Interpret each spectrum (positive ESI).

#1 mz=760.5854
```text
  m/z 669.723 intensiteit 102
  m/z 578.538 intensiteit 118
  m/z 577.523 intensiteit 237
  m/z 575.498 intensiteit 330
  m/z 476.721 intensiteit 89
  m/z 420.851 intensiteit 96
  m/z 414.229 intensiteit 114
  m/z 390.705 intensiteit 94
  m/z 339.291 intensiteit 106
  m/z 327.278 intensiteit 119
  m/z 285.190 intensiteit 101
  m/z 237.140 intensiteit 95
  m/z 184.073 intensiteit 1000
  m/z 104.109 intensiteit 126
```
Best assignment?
Fragments are those of a phosphatidylcholine. Mass fits PC 34:1, C42H82NO8P, as [M+H]+. Only the total of carbons and double bonds is known. Elutes at 5.9 min.
Annotated peaks: 339.291 C24H37N+•

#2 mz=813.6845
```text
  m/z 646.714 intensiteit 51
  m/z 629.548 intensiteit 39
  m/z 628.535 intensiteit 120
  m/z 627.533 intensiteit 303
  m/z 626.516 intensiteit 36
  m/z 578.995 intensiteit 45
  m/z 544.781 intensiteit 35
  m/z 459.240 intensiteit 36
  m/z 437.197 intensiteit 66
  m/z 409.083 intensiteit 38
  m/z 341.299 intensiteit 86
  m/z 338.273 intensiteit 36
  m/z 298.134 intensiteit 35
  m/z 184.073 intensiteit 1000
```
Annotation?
Level 3: SM 42:2;O2 | C47H93N2O6P | [M+H]+. Only the total of carbons and double bonds is known. Elutes at 6.0 min.

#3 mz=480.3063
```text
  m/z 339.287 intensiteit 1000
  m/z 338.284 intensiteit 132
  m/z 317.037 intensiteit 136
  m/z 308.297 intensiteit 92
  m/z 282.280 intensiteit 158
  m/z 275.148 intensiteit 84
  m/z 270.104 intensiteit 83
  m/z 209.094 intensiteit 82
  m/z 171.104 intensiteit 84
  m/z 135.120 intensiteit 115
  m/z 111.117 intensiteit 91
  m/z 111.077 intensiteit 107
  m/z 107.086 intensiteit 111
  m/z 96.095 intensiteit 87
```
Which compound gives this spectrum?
[M+H]+ of LPE 18:1, C23H46NO7P (rule-based lipid annotation). Elutes at 6.6 min.
Annotated peaks: 111.117 C8H15+; 209.094 C8H18O4P+; 282.280 C18H36NO+; 339.287 C21H39O3+

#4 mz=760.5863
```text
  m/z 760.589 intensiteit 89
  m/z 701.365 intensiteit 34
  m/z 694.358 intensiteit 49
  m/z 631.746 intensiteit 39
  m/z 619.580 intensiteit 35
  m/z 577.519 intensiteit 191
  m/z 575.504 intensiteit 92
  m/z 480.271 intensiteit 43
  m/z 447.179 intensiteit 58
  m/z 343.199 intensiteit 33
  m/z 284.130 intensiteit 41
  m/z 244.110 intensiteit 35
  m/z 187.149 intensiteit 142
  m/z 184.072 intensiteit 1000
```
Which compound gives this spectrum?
PC 34:1, C42H82NO8P, [M+H]+; phosphatidylcholine by its class-specific fragments. Elutes at 6.5 min.
Annotated peaks: 480.271 C22H43NO8P+; 575.504 C37H67O4+; 577.519 C37H69O4+; 760.589 C42H83NO8P+ (precursor)

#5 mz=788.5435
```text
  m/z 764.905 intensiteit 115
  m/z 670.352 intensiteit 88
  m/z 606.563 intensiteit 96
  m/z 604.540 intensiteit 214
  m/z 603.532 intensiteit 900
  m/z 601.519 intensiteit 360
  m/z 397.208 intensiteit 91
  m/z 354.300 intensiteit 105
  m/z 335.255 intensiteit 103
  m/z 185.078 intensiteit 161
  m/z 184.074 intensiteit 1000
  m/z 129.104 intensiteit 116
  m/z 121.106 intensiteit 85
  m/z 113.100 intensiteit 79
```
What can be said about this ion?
[M+H]+ of PS 36:2, C42H78NO10P (rule-based lipid annotation). Elutes at 5.6 min.
Annotated peaks: 354.300 C21H40NO3+; 601.519 C39H69O4+; 603.532 C39H71O4+; 604.540 C35H75NO4P+

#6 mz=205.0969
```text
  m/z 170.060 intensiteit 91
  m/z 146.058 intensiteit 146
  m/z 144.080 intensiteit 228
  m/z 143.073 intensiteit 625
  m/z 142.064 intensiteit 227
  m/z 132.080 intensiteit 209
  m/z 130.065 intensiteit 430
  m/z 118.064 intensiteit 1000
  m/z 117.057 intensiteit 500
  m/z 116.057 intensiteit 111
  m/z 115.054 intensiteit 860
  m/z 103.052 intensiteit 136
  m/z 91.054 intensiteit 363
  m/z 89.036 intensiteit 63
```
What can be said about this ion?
[M+H]+, C11H12N2O2, NC(Cc1c[nH]c2ccccc12)C(=O)O, Tryptophan [level 2]. Class: Organoheterocyclic compounds / Indoles and derivatives. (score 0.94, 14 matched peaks). Elutes at 0.7 min.
Annotated peaks: 91.054 C7H7+; 115.054 C9H7+ (C2H6N2O2 lost); 117.057 C8H7N+•; 118.064 C8H8N+ (*c1c[nH]c2ccccc12); 130.065 C9H8N+ indolylmethyl (quinolinium); 132.080 C9H10N+ (*Cc1c[nH]c2ccccc12); 143.073 C10H9N+•; 170.060 C11H8NO+ (H2O + NH3 lost)

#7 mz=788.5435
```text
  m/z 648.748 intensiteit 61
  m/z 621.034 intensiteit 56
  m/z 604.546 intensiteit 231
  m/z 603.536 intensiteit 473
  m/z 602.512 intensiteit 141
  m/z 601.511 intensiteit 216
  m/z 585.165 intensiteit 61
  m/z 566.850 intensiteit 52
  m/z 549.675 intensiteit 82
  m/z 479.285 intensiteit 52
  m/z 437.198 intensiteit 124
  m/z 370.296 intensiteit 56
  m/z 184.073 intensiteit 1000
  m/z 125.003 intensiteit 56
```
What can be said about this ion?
Lipid: PS 36:2 (C42H78NO10P, [M+H]+). Elutes at 6.0 min.
Annotated peaks: 370.296 C21H40NO4+; 602.512 C38H68NO4+; 603.536 C39H71O4+

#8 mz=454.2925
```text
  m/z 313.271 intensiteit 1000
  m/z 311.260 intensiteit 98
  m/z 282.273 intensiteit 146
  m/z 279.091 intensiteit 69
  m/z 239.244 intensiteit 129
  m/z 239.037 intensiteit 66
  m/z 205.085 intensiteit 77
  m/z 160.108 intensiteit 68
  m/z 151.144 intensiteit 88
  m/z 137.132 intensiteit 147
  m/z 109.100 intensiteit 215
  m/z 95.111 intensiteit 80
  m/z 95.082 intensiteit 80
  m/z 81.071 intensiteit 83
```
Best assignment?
lysophosphatidylethanolamine; LPE 16:0; C21H44NO7P; [M+H]+. Elutes at 6.6 min.
Annotated peaks: 109.100 C8H13+; 137.132 C10H17+; 205.085 C12H13O3+

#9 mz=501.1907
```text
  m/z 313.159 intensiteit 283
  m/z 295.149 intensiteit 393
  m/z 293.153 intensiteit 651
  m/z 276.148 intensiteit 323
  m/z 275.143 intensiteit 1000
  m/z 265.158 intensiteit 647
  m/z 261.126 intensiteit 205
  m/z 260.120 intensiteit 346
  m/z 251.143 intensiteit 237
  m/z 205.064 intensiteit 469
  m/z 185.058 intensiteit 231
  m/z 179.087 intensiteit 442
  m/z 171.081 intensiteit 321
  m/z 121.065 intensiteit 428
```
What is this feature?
[M+H]+ of Fluticasone propionate (C25H31F3O5S); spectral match. CCC(=O)OC1(C(=O)SCF)C(C)CC2C3CC(F)C4=CC(=O)C=CC4(C)C3(F)C(O)CC21C. Compound class: Lipids and lipid-like molecules / Steroids and steroid derivatives. Elutes at 6.6 min.
Annotated peaks: 265.158 C19H21O+

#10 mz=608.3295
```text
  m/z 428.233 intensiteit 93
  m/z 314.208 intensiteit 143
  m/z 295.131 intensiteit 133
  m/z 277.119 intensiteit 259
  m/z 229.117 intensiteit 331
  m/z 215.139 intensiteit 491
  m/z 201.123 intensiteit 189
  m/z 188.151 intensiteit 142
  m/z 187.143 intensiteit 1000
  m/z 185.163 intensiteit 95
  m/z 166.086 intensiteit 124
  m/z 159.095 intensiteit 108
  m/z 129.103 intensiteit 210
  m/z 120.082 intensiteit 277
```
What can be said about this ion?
Ion C29H46N5O9+, likely [M+H]+ of C29H45N5O9; structure open. Class: Carboxylic acids and derivatives. Elutes at 3.8 min.
Chance of each structure for C29H45N5O9 [M+H]+: CCC(C)C(NC(=O)C(N)C(C)O)C(=O)NC(C(=O)NC(CCC(=O)O)C(=O)NC(Cc1ccccc1)C(=O)O)C(C)C (in silico): 9%; CC(C)CC(NC(=O)C(N)C(C)O)C(=O)NC(C(=O)NC(CCC(=O)O)C(=O)NC(Cc1ccccc1)C(=O)O)C(C)C (in silico): 3%; none of these: 88%
Annotated peaks: 166.086 C9H12NO2+; 187.143 C9H19N2O2+; 188.151 C7H18N5O+; 201.123 C9H17N2O3+; 215.139 C10H19N2O3+; 229.117 C8H15N5O3+•; 277.119 C17H15N3O+•

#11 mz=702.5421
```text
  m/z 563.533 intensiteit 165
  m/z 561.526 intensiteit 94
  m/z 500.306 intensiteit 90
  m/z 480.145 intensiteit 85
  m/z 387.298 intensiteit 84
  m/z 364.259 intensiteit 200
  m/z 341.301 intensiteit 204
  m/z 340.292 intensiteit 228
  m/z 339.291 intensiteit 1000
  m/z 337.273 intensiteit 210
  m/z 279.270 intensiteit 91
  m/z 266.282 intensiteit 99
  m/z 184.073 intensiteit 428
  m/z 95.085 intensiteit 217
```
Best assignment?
Ion formula C39H77NO7P+; adduct and structure open. Class: Glycerophospholipids. Elutes at 6.8 min.
Annotated peaks: 95.085 C7H11+; 337.273 C21H37O3+; 339.291 C24H37N+•; 364.259 C18H39NO4P+

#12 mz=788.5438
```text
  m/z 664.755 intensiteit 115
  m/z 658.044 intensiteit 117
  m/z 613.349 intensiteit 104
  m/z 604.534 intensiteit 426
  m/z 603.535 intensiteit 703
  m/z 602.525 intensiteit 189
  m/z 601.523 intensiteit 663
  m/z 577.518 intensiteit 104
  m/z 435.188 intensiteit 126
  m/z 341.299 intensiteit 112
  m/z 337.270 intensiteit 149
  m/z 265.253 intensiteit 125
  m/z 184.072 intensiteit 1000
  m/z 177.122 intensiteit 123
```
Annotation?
Level 3: PS 36:2 | C42H78NO10P | [M+H]+. Only the total of carbons and double bonds is known. Elutes at 5.7 min.
Annotated peaks: 577.518 C37H69O4+; 603.535 C39H71O4+

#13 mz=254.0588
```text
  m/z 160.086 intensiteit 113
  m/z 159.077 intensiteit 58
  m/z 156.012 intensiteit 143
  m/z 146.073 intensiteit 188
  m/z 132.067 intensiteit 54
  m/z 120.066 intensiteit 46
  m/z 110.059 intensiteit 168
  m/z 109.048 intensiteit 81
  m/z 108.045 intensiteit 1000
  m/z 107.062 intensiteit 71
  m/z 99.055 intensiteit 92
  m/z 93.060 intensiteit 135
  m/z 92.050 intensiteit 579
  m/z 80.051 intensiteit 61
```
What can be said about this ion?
Ion C10H12N3O3S+, likely [M+H]+ of C10H11N3O3S; structure open. Class: Benzene and substituted derivatives. Elutes at 3.7 min.
Annotated peaks: 92.050 C6H6N+; 99.055 C4H7N2O+; 108.045 C6H6NO+; 110.059 C6H8NO+; 156.012 C6H6NO2S+ (C4H6N2O lost); 160.086 C9H10N3+ (CH2O3S lost)

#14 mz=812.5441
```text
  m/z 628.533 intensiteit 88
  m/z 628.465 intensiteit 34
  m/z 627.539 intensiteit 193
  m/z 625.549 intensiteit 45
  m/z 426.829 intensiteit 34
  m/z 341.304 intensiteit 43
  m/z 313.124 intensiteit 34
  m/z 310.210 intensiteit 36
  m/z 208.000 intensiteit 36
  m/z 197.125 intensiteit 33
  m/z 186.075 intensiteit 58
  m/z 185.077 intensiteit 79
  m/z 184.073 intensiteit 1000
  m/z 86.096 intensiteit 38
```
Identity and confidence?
Ion formula C44H79NO10P+; adduct and structure open. Class: Glycerophospholipids. Elutes at 6.5 min.
Annotated peaks: 341.304 C21H41O3+

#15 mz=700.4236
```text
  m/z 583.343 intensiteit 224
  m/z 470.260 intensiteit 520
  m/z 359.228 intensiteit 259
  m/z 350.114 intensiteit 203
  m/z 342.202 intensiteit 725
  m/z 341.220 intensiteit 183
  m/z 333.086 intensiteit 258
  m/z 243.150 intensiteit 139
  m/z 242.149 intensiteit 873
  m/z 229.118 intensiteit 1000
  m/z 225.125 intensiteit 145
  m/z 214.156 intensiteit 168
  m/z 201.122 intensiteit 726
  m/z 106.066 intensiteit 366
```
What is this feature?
Ion formula C32H58N7O10+; adduct and structure open. Class: Carboxylic acids and derivatives. Elutes at 4.3 min.
Annotated peaks: 201.122 C9H17N2O3+; 225.125 C14H15N3+•; 242.149 C11H20N3O3+; 341.220 C21H29N2O2+; 359.228 C16H31N4O5+; 470.260 C21H36N5O7+; 583.343 C27H47N6O8+

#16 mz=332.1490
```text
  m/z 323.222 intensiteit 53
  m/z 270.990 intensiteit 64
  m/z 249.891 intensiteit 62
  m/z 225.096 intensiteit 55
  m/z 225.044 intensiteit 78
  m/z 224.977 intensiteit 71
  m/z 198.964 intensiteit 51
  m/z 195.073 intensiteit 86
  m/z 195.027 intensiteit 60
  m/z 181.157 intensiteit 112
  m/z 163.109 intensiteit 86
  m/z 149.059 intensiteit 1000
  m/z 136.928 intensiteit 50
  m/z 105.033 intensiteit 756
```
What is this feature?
Ion formula C18H22NO5+; adduct and structure open. Elutes at 6.3 min.
Annotated peaks: 105.033 C7H5O+; 149.059 C9H9O2+

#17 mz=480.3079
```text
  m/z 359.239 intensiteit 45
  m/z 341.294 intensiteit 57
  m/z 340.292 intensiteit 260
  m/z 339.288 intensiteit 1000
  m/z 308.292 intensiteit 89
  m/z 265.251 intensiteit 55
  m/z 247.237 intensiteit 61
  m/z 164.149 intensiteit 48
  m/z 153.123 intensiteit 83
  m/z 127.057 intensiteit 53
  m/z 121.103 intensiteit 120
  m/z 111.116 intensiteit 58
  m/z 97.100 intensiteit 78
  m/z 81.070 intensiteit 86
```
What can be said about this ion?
LPE 18:1, C23H46NO7P, [M+H]+; lysophosphatidylethanolamine by its class-specific fragments. Elutes at 6.7 min.
Annotated peaks: 81.070 C6H9+; 97.100 C7H13+; 111.116 C8H15+; 265.251 C18H33O+; 339.288 C21H39O3+

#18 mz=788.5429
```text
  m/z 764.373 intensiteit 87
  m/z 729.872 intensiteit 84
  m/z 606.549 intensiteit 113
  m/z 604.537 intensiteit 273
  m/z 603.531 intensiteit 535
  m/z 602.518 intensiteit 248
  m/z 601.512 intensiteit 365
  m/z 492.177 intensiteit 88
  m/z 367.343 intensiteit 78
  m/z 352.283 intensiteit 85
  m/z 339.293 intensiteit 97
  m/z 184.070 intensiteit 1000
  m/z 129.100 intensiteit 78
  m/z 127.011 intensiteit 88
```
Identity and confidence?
Lipid: PS 36:2 (C42H78NO10P, [M+H]+). Elutes at 5.8 min.
Annotated peaks: 352.283 C21H38NO3+; 603.531 C39H71O4+

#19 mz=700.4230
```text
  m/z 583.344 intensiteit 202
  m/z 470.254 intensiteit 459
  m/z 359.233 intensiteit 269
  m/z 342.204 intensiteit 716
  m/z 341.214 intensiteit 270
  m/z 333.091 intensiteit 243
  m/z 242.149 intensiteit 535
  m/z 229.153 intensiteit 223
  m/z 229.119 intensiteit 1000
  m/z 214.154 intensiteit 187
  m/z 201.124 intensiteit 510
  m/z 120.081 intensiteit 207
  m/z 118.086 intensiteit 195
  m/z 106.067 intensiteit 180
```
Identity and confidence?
Ion formula C32H58N7O10+; adduct and structure open. Class: Carboxylic acids and derivatives. Elutes at 4.3 min.
Annotated peaks: 118.086 C5H12NO2+; 120.081 C8H10N+; 214.154 C10H20N3O2+; 229.119 C11H13N6+; 229.153 C11H21N2O3+; 242.149 C11H20N3O3+; 341.214 C11H29N6O6+; 342.204 C17H24N7O+; 359.233 C21H31N2O3+; 470.254 C16H36N7O9+

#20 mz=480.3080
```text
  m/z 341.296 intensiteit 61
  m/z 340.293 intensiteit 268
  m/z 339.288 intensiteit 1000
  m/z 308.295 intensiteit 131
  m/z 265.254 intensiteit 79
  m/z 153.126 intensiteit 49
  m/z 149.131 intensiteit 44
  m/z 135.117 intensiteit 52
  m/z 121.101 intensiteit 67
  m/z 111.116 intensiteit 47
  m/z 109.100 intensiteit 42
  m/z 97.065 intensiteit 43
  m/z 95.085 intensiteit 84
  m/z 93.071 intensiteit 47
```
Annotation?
LPE 18:1, C23H46NO7P, [M+H]+; lysophosphatidylethanolamine by its class-specific fragments. Elutes at 6.7 min.
Annotated peaks: 95.085 C7H11+; 97.065 C6H9O+; 109.100 C8H13+; 111.116 C8H15+; 121.101 C9H13+; 135.117 C10H15+; 153.126 C10H17O+; 308.295 C20H38NO+; 339.288 C21H39O3+

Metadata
Species: Homo sapiens
Mass spectrometer: maXis
Clinical group: cystic fibrosis
Method: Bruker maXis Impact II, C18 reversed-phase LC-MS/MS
Material: sputum
Extract: ethyl acetate and methanol
Title: Longitudinal CF Sputum Samples
